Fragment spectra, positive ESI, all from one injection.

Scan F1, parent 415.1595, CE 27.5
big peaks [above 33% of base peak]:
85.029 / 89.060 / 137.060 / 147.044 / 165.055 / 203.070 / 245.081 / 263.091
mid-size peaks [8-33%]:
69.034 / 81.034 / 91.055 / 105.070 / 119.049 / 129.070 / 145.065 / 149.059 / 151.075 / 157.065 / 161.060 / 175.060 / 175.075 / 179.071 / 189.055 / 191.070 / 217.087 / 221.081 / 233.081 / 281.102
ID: Ion C19H27O10+, likely [M+H]+ of C19H26O10; structure open.
Assigned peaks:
- m/z 281.102 C14H17O6+
- m/z 263.091 C14H15O5+
- m/z 233.081 C13H13O4+
- m/z 221.081 C12H13O4+
- m/z 217.087 C13H13O3+
- m/z 203.070 C12H11O3+
- m/z 191.070 C11H11O3+
- m/z 189.055 C11H9O3+
- m/z 179.071 C10H11O3+
- m/z 175.075 C11H11O2+
- m/z 175.060 C7H11O5+
- m/z 165.055 C9H9O3+
- m/z 161.060 C10H9O2+
- m/z 157.065 C11H9O+
- m/z 151.075 C9H11O2+
- m/z 149.059 C9H9O2+
- m/z 147.044 C9H7O2+
- m/z 145.065 C10H9O+
- m/z 137.060 C8H9O2+
- m/z 129.070 C10H9+
- m/z 119.049 C8H7O+
- m/z 105.070 C8H9+
- m/z 91.055 C7H7+
- m/z 89.060 C4H9O2+
- m/z 85.029 C4H5O2+
- m/z 81.034 C5H5O+
- m/z 69.034 C4H5O+

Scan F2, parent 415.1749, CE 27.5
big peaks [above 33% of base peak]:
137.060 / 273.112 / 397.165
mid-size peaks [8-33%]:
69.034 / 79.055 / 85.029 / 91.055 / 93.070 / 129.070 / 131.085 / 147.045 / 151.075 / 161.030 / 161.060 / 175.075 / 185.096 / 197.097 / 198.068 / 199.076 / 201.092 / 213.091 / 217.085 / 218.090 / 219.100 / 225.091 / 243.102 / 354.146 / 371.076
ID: Ion C23H27O7+, likely [M+H]+ of C23H26O7; structure open.
Assigned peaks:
- m/z 397.165 C23H25O6+
- m/z 273.112 C16H17O4+
- m/z 243.102 C15H15O3+
- m/z 225.091 C15H13O2+
- m/z 217.085 C13H13O3+
- m/z 213.091 C14H13O2+
- m/z 199.076 C13H11O2+
- m/z 198.068 C13H10O2+•
- m/z 197.097 C14H13O+
- m/z 185.096 C13H13O+
- m/z 175.075 C11H11O2+
- m/z 161.060 C10H9O2+
- m/z 151.075 C9H11O2+
- m/z 147.045 C9H7O2+
- m/z 137.060 C8H9O2+
- m/z 131.085 C10H11+
- m/z 129.070 C10H9+
- m/z 93.070 C7H9+
- m/z 91.055 C7H7+
- m/z 85.029 C4H5O2+
- m/z 79.055 C6H7+
- m/z 69.034 C4H5O+

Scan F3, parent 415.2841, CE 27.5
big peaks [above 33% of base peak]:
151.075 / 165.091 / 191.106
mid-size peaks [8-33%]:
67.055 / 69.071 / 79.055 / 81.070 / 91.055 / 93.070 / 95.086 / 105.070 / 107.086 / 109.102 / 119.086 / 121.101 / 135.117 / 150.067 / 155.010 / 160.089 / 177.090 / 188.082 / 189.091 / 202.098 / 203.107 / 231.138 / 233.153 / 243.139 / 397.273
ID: Composition C26H39O4+; not identified further.
Assigned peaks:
- m/z 397.273 C26H37O3+
- m/z 243.139 C16H19O2+
- m/z 233.153 C15H21O2+
- m/z 231.138 C15H19O2+
- m/z 203.107 C13H15O2+
- m/z 191.106 C12H15O2+
- m/z 189.091 C12H13O2+
- m/z 177.090 C11H13O2+
- m/z 165.091 C10H13O2+
- m/z 151.075 C9H11O2+
- m/z 150.067 C9H10O2+•
- m/z 135.117 C10H15+
- m/z 121.101 C9H13+
- m/z 119.086 C9H11+
- m/z 109.102 C8H13+
- m/z 107.086 C8H11+
- m/z 105.070 C8H9+
- m/z 95.086 C7H11+
- m/z 93.070 C7H9+
- m/z 91.055 C7H7+
- m/z 81.070 C6H9+
- m/z 79.055 C6H7+
- m/z 69.071 C5H9+
- m/z 67.055 C5H7+

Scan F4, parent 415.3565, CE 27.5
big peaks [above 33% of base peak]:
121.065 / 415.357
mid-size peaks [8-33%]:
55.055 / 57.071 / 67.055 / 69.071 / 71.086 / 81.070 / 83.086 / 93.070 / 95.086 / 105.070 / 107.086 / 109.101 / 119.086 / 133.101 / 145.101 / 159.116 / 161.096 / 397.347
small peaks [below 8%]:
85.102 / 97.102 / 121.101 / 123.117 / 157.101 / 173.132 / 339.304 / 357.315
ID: Composition C28H47O2+; not identified further. Class: Steroids and steroid derivatives.
Assigned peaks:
- m/z 415.357 C28H47O2+ (precursor)
- m/z 397.347 C28H45O+
- m/z 357.315 C25H41O+
- m/z 339.304 C25H39+
- m/z 173.132 C13H17+
- m/z 161.096 C11H13O+
- m/z 159.116 C12H15+
- m/z 157.101 C12H13+
- m/z 145.101 C11H13+
- m/z 133.101 C10H13+
- m/z 123.117 C9H15+
- m/z 121.101 C9H13+
- m/z 121.065 C8H9O+
- m/z 119.086 C9H11+
- m/z 109.101 C8H13+
- m/z 107.086 C8H11+
- m/z 105.070 C8H9+
- m/z 97.102 C7H13+
- m/z 95.086 C7H11+
- m/z 93.070 C7H9+
- m/z 85.102 C6H13+
- m/z 83.086 C6H11+
- m/z 81.070 C6H9+
- m/z 71.086 C5H11+
- m/z 69.071 C5H9+
- m/z 67.055 C5H7+
- m/z 57.071 C4H9+
- m/z 55.055 C4H7+

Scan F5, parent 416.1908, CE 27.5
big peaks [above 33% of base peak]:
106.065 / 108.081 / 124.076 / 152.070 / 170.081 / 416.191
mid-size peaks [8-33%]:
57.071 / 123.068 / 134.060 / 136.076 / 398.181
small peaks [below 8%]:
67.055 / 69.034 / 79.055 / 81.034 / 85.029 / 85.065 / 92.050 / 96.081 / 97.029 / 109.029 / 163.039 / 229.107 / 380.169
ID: Composition C19H30NO9+; not identified further.
Assigned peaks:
- m/z 416.191 C19H30NO9+ (precursor)
- m/z 398.181 C19H28NO8+
- m/z 170.081 C8H12NO3+
- m/z 163.039 C9H7O3+
- m/z 152.070 C8H10NO2+
- m/z 136.076 C8H10NO+
- m/z 134.060 C8H8NO+
- m/z 124.076 C7H10NO+
- m/z 109.029 C6H5O2+
- m/z 108.081 C7H10N+
- m/z 106.065 C7H8N+
- m/z 97.029 C5H5O2+
- m/z 85.029 C4H5O2+
- m/z 81.034 C5H5O+
- m/z 79.055 C6H7+
- m/z 67.055 C5H7+
- m/z 57.071 C4H9+

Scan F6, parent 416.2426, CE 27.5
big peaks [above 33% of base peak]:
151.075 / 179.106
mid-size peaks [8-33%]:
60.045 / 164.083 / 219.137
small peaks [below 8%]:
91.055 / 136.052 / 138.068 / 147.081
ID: Composition C24H34NO5+; not identified further.
Assigned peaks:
- m/z 219.137 C14H19O2+
- m/z 179.106 C11H15O2+
- m/z 151.075 C9H11O2+
- m/z 147.081 C10H11O+
- m/z 91.055 C7H7+
- m/z 60.045 C2H6NO+

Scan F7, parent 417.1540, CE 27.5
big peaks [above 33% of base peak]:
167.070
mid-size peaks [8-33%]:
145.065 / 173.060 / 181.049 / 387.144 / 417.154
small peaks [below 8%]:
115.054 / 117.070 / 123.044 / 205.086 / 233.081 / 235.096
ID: Composition C22H25O8+; not identified further. Class: Furanoid lignans.
Assigned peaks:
- m/z 417.154 C22H25O8+ (precursor)
- m/z 387.144 C21H23O7+
- m/z 233.081 C13H13O4+
- m/z 181.049 C9H9O4+
- m/z 173.060 C11H9O2+
- m/z 167.070 C9H11O3+
- m/z 145.065 C10H9O+
- m/z 123.044 C7H7O2+
- m/z 117.070 C9H9+
Possible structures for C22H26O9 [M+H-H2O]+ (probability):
- Ciwujiatone, COc1cc(C(=O)C2COC(c3cc(OC)c(O)c(OC)c3)C2CO)cc(OC)c1O 0.34
- none of these 0.66

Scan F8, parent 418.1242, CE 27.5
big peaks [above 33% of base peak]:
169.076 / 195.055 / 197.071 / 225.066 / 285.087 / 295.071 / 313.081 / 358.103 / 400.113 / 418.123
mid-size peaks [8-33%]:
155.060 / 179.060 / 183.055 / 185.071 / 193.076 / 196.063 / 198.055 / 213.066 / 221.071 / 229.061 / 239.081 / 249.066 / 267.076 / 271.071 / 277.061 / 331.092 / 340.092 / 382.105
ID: Ion C19H20N3O8+, likely [M+H]+ of C19H19N3O8; structure open. Class: Harmala alkaloids.
Assigned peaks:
- m/z 418.123 C19H20N3O8+ (precursor)
- m/z 400.113 C19H18N3O7+
- m/z 382.105 C19H16N3O6+
- m/z 358.103 C17H16N3O6+
- m/z 340.092 C17H14N3O5+
- m/z 331.092 C16H15N2O6+
- m/z 313.081 C16H13N2O5+
- m/z 295.071 C16H11N2O4+
- m/z 285.087 C15H13N2O4+
- m/z 277.061 C16H9N2O3+
- m/z 271.071 C14H11N2O4+
- m/z 267.076 C15H11N2O3+
- m/z 249.066 C15H9N2O2+
- m/z 239.081 C14H11N2O2+
- m/z 229.061 C12H9N2O3+
- m/z 225.066 C13H9N2O2+
- m/z 221.071 C14H9N2O+
- m/z 213.066 C12H9N2O2+
- m/z 198.055 C12H8NO2+
- m/z 197.071 C12H9N2O+
- m/z 196.063 C12H8N2O+•
- m/z 195.055 C12H7N2O+
- m/z 193.076 C13H9N2+
- m/z 185.071 C11H9N2O+
- m/z 183.055 C11H7N2O+
- m/z 179.060 C12H7N2+
- m/z 169.076 C11H9N2+
- m/z 155.060 C10H7N2+

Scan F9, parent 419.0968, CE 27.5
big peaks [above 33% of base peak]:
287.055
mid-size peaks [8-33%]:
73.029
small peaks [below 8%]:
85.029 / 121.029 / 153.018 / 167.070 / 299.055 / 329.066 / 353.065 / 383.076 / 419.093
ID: Composition C20H19O10+; not identified further. Class: Flavonoids.
Assigned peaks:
- m/z 419.093 C20H19O10+ (precursor)
- m/z 383.076 C20H15O8+
- m/z 329.066 C17H13O7+
- m/z 299.055 C16H11O6+
- m/z 287.055 C15H11O6+
- m/z 153.018 C7H5O4+
- m/z 121.029 C7H5O2+
- m/z 73.029 C3H5O2+

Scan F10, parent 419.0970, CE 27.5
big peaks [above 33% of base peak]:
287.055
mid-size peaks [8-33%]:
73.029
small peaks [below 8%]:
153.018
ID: Kaempferol-3-O-arabinoside, C20H18O10, [M+H]+, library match (level 2). SMILES O=c1c(OC2OCC(O)C(O)C2O)c(-c2ccc(O)cc2)oc2cc(O)cc(O)c12 Regioisomers cannot be ruled out by MS2. Belongs to Flavonoids.
Assigned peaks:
- m/z 287.055 C15H11O6+
- m/z 153.018 C7H5O4+
- m/z 73.029 C3H5O2+

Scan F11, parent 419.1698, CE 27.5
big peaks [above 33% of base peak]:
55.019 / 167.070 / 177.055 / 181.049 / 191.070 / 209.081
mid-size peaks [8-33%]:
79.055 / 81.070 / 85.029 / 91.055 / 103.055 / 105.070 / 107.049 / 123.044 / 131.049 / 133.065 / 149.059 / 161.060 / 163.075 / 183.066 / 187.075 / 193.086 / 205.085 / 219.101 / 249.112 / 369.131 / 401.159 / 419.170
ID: Composition C22H27O8+; not identified further.
Assigned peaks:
- m/z 419.170 C22H27O8+ (precursor)
- m/z 401.159 C22H25O7+
- m/z 249.112 C14H17O4+
- m/z 219.101 C13H15O3+
- m/z 209.081 C11H13O4+
- m/z 205.085 C12H13O3+
- m/z 193.086 C11H13O3+
- m/z 191.070 C11H11O3+
- m/z 187.075 C12H11O2+
- m/z 183.066 C9H11O4+
- m/z 181.049 C9H9O4+
- m/z 177.055 C10H9O3+
- m/z 167.070 C9H11O3+
- m/z 163.075 C10H11O2+
- m/z 161.060 C10H9O2+
- m/z 149.059 C9H9O2+
- m/z 133.065 C9H9O+
- m/z 131.049 C9H7O+
- m/z 123.044 C7H7O2+
- m/z 107.049 C7H7O+
- m/z 105.070 C8H9+
- m/z 103.055 C8H7+
- m/z 91.055 C7H7+
- m/z 85.029 C4H5O2+
- m/z 81.070 C6H9+
- m/z 79.055 C6H7+
- m/z 55.019 C3H3O+
Possible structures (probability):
- syringaresinol, COc1cc(C2OCC3C(c4cc(OC)c(O)c(OC)c4)OCC23)cc(OC)c1O as [M+H]+ 0.14
- COc1cc(C(O)C(CO)Oc2c(OC)cc(C=CCO)cc2OC)cc(OC)c1O as [M+H-H2O]+ 0.04
- COc1cc(C2OC(c3cc(OC)c(O)c(OC)c3)C(CO)C2CO)cc(OC)c1O as [M+H-H2O]+ 0.04
- none of these 0.78

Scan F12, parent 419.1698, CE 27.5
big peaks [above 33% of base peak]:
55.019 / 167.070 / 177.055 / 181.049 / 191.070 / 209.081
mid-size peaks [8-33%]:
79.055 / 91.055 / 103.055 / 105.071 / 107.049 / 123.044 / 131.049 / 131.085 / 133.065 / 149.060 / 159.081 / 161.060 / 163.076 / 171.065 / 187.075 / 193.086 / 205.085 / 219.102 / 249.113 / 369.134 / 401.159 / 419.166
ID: Composition C22H27O8+; not identified further.
Assigned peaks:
- m/z 419.166 C22H27O8+ (precursor)
- m/z 401.159 C22H25O7+
- m/z 369.134 C21H21O6+
- m/z 249.113 C14H17O4+
- m/z 219.102 C13H15O3+
- m/z 209.081 C11H13O4+
- m/z 205.085 C12H13O3+
- m/z 193.086 C11H13O3+
- m/z 191.070 C11H11O3+
- m/z 187.075 C12H11O2+
- m/z 181.049 C9H9O4+
- m/z 177.055 C10H9O3+
- m/z 171.065 C8H11O4+
- m/z 167.070 C9H11O3+
- m/z 163.076 C10H11O2+
- m/z 161.060 C10H9O2+
- m/z 159.081 C11H11O+
- m/z 149.060 C9H9O2+
- m/z 133.065 C9H9O+
- m/z 131.085 C10H11+
- m/z 131.049 C9H7O+
- m/z 123.044 C7H7O2+
- m/z 107.049 C7H7O+
- m/z 105.071 C8H9+
- m/z 103.055 C8H7+
- m/z 91.055 C7H7+
- m/z 79.055 C6H7+
- m/z 55.019 C3H3O+
Possible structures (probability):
- syringaresinol, COc1cc(C2OCC3C(c4cc(OC)c(O)c(OC)c4)OCC23)cc(OC)c1O as [M+H]+ 0.14
- COc1cc(C(O)C(CO)Oc2c(OC)cc(C=CCO)cc2OC)cc(OC)c1O as [M+H-H2O]+ 0.04
- COc1cc(C2OC(c3cc(OC)c(O)c(OC)c3)C(CO)C2CO)cc(OC)c1O as [M+H-H2O]+ 0.04
- none of these 0.78

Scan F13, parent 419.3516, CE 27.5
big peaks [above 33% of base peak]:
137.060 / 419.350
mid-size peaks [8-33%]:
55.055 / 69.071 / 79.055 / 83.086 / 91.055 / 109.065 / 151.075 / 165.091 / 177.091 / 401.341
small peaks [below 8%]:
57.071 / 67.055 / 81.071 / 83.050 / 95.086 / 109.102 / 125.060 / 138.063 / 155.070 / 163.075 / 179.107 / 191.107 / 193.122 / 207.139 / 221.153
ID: Composition C27H47O3+; not identified further. Class: Prenol lipids.
Assigned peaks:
- m/z 419.350 C27H47O3+ (precursor)
- m/z 401.341 C27H45O2+
- m/z 207.139 C13H19O2+
- m/z 193.122 C12H17O2+
- m/z 179.107 C11H15O2+
- m/z 177.091 C11H13O2+
- m/z 165.091 C10H13O2+
- m/z 163.075 C10H11O2+
- m/z 155.070 C8H11O3+
- m/z 151.075 C9H11O2+
- m/z 137.060 C8H9O2+
- m/z 125.060 C7H9O2+
- m/z 109.065 C7H9O+
- m/z 95.086 C7H11+
- m/z 91.055 C7H7+
- m/z 83.086 C6H11+
- m/z 83.050 C5H7O+
- m/z 81.071 C6H9+
- m/z 79.055 C6H7+
- m/z 69.071 C5H9+
- m/z 57.071 C4H9+
- m/z 55.055 C4H7+

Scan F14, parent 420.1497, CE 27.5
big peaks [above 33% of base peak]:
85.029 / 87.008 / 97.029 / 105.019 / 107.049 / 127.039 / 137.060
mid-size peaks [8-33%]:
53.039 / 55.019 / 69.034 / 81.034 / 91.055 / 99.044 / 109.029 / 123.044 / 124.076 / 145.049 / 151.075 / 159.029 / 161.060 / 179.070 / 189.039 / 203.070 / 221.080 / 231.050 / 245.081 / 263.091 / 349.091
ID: Composition C17H26NO11+; not identified further.
Assigned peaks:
- m/z 263.091 C14H15O5+
- m/z 245.081 C14H13O4+
- m/z 231.050 C9H11O7+
- m/z 203.070 C12H11O3+
- m/z 189.039 C7H9O6+
- m/z 179.070 C10H11O3+
- m/z 161.060 C10H9O2+
- m/z 159.029 C6H7O5+
- m/z 151.075 C9H11O2+
- m/z 145.049 C6H9O4+
- m/z 137.060 C8H9O2+
- m/z 127.039 C6H7O3+
- m/z 123.044 C7H7O2+
- m/z 109.029 C6H5O2+
- m/z 107.049 C7H7O+
- m/z 105.019 C3H5O4+
- m/z 99.044 C5H7O2+
- m/z 97.029 C5H5O2+
- m/z 91.055 C7H7+
- m/z 87.008 C3H3O3+
- m/z 85.029 C4H5O2+
- m/z 81.034 C5H5O+
- m/z 69.034 C4H5O+
- m/z 55.019 C3H3O+
- m/z 53.039 C4H5+

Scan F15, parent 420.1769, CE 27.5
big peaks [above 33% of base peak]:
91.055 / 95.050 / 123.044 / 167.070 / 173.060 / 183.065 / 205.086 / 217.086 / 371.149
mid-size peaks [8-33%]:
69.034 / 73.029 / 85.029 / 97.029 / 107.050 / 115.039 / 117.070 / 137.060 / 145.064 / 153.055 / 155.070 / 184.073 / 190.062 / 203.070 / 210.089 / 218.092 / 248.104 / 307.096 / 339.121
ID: [M]+ of C22H28O8. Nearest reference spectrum Lyoniresinol, COc1cc(C2c3c(cc(OC)c(O)c3OC)CC(CO)C2CO)cc(OC)c1O; the fit is partial, so an isomer is as likely. Compound class: Lignans, neolignans and related compounds > Aryltetralin lignans.
Assigned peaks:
- m/z 371.149 C21H23O6+
- m/z 307.096 C19H15O4+
- m/z 248.104 C14H16O4+•
- m/z 217.086 C13H13O3+
- m/z 210.089 C11H14O4+•
- m/z 205.086 C12H13O3+
- m/z 203.070 C12H11O3+
- m/z 190.062 C11H10O3+•
- m/z 184.073 C9H12O4+•
- m/z 183.065 C9H11O4+
- m/z 173.060 C11H9O2+
- m/z 167.070 C9H11O3+
- m/z 155.070 C8H11O3+
- m/z 153.055 C8H9O3+
- m/z 145.064 C10H9O+
- m/z 137.060 C8H9O2+
- m/z 123.044 C7H7O2+
- m/z 117.070 C9H9+
- m/z 107.050 C7H7O+
- m/z 95.050 C6H7O+

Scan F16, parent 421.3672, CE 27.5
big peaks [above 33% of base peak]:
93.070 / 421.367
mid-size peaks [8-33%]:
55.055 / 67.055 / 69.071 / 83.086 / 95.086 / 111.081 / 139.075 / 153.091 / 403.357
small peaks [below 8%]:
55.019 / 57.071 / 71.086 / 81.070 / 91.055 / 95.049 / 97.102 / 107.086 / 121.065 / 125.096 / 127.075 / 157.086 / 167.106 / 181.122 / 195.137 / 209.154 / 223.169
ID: Composition C27H49O3+; not identified further.
Assigned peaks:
- m/z 421.367 C27H49O3+ (precursor)
- m/z 403.357 C27H47O2+
- m/z 223.169 C14H23O2+
- m/z 209.154 C13H21O2+
- m/z 195.137 C12H19O2+
- m/z 181.122 C11H17O2+
- m/z 167.106 C10H15O2+
- m/z 157.086 C8H13O3+
- m/z 153.091 C9H13O2+
- m/z 139.075 C8H11O2+
- m/z 127.075 C7H11O2+
- m/z 125.096 C8H13O+
- m/z 121.065 C8H9O+
- m/z 111.081 C7H11O+
- m/z 107.086 C8H11+
- m/z 97.102 C7H13+
- m/z 95.086 C7H11+
- m/z 95.049 C6H7O+
- m/z 93.070 C7H9+
- m/z 91.055 C7H7+
- m/z 83.086 C6H11+
- m/z 81.070 C6H9+
- m/z 71.086 C5H11+
- m/z 69.071 C5H9+
- m/z 67.055 C5H7+
- m/z 57.071 C4H9+
- m/z 55.055 C4H7+
- m/z 55.019 C3H3O+

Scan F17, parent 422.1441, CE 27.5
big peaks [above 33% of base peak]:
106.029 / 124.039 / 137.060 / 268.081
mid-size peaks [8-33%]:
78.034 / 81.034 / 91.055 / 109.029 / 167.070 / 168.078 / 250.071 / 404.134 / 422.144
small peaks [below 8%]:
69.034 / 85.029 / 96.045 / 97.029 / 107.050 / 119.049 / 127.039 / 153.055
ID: Composition C20H24NO9+; not identified further. Class: Organooxygen compounds.
Assigned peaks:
- m/z 422.144 C20H24NO9+ (precursor)
- m/z 404.134 C20H22NO8+
- m/z 268.081 C12H14NO6+
- m/z 250.071 C12H12NO5+
- m/z 168.078 C9H12O3+•
- m/z 167.070 C9H11O3+
- m/z 137.060 C8H9O2+
- m/z 127.039 C6H7O3+
- m/z 124.039 C6H6NO2+
- m/z 119.049 C8H7O+
- m/z 109.029 C6H5O2+
- m/z 106.029 C6H4NO+
- m/z 97.029 C5H5O2+
- m/z 96.045 C5H6NO+
- m/z 91.055 C7H7+
- m/z 85.029 C4H5O2+
- m/z 81.034 C5H5O+
- m/z 78.034 C5H4N+
- m/z 69.034 C4H5O+

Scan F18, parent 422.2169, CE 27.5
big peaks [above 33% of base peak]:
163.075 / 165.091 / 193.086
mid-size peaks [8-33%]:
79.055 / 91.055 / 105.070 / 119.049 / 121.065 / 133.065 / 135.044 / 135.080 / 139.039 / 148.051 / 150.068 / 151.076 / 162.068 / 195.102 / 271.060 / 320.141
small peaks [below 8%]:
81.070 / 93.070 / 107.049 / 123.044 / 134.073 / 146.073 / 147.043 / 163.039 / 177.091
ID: Ion C22H32NO7+, likely [M+NH4]+ of C22H28O7; structure open.
Assigned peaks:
- m/z 320.141 C21H20O3+•
- m/z 195.102 C11H15O3+
- m/z 193.086 C11H13O3+
- m/z 177.091 C11H13O2+
- m/z 165.091 C10H13O2+
- m/z 163.075 C10H11O2+
- m/z 163.039 C9H7O3+
- m/z 162.068 C10H10O2+•
- m/z 151.076 C9H11O2+
- m/z 150.068 C9H10O2+•
- m/z 148.051 C9H8O2+•
- m/z 139.039 C7H7O3+
- m/z 135.080 C9H11O+
- m/z 135.044 C8H7O2+
- m/z 133.065 C9H9O+
- m/z 123.044 C7H7O2+
- m/z 121.065 C8H9O+
- m/z 119.049 C8H7O+
- m/z 107.049 C7H7O+
- m/z 105.070 C8H9+
- m/z 93.070 C7H9+
- m/z 91.055 C7H7+
- m/z 81.070 C6H9+
- m/z 79.055 C6H7+
Possible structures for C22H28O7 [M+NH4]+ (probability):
- C=CCc1cc(OC)c(OC(C)C(O)c2cc(OC)c(O)c(OC)c2)c(OC)c1 0.27
- C=CCc1cc(OC)c(OC(C)C(O)c2cc(O)c(OC)c(OC)c2)c(OC)c1 0.07
- C=CCc1cc(OC)c(OC(CO)C(O)c2ccc(OC)c(OC)c2)c(OC)c1 (in silico) 0.05
- Myristicanol B, COc1ccc(C(O)C(C)Oc2c(OC)cc(C=CCO)cc2OC)cc1OC 0.04
- none of these 0.57

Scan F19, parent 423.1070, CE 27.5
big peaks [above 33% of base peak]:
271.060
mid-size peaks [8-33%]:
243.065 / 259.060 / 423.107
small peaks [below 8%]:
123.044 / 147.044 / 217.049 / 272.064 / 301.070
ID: Ion C23H19O8+, likely [M+H]+ of C23H18O8; structure open.
Assigned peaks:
- m/z 423.107 C23H19O8+ (precursor)
- m/z 271.060 C15H11O5+
- m/z 259.060 C14H11O5+
- m/z 243.065 C14H11O4+
- m/z 217.049 C12H9O4+
- m/z 147.044 C9H7O2+
- m/z 123.044 C7H7O2+

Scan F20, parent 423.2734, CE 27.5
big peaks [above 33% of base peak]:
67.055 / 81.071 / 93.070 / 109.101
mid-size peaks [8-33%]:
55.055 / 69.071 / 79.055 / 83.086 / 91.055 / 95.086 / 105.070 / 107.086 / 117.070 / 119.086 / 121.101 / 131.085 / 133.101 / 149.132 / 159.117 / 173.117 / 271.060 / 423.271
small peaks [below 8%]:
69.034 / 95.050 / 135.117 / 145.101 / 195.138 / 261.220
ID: Composition C24H39O6+; not identified further.
Assigned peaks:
- m/z 423.271 C24H39O6+ (precursor)
- m/z 195.138 C12H19O2+
- m/z 173.117 C9H17O3+
- m/z 159.117 C12H15+
- m/z 149.132 C11H17+
- m/z 145.101 C11H13+
- m/z 135.117 C10H15+
- m/z 133.101 C10H13+
- m/z 131.085 C10H11+
- m/z 121.101 C9H13+
- m/z 119.086 C9H11+
- m/z 117.070 C9H9+
- m/z 109.101 C8H13+
- m/z 107.086 C8H11+
- m/z 105.070 C8H9+
- m/z 95.086 C7H11+
- m/z 95.050 C6H7O+
- m/z 93.070 C7H9+
- m/z 91.055 C7H7+
- m/z 83.086 C6H11+
- m/z 81.071 C6H9+
- m/z 79.055 C6H7+
- m/z 69.071 C5H9+
- m/z 69.034 C4H5O+
- m/z 67.055 C5H7+
- m/z 55.055 C4H7+

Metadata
Organism listed for the study: Cinnamomum camphora
Acquired on: Q Exactive
Title: Reference metabolome of Cinnamomum camphora, several tissues, redundant spectra removed
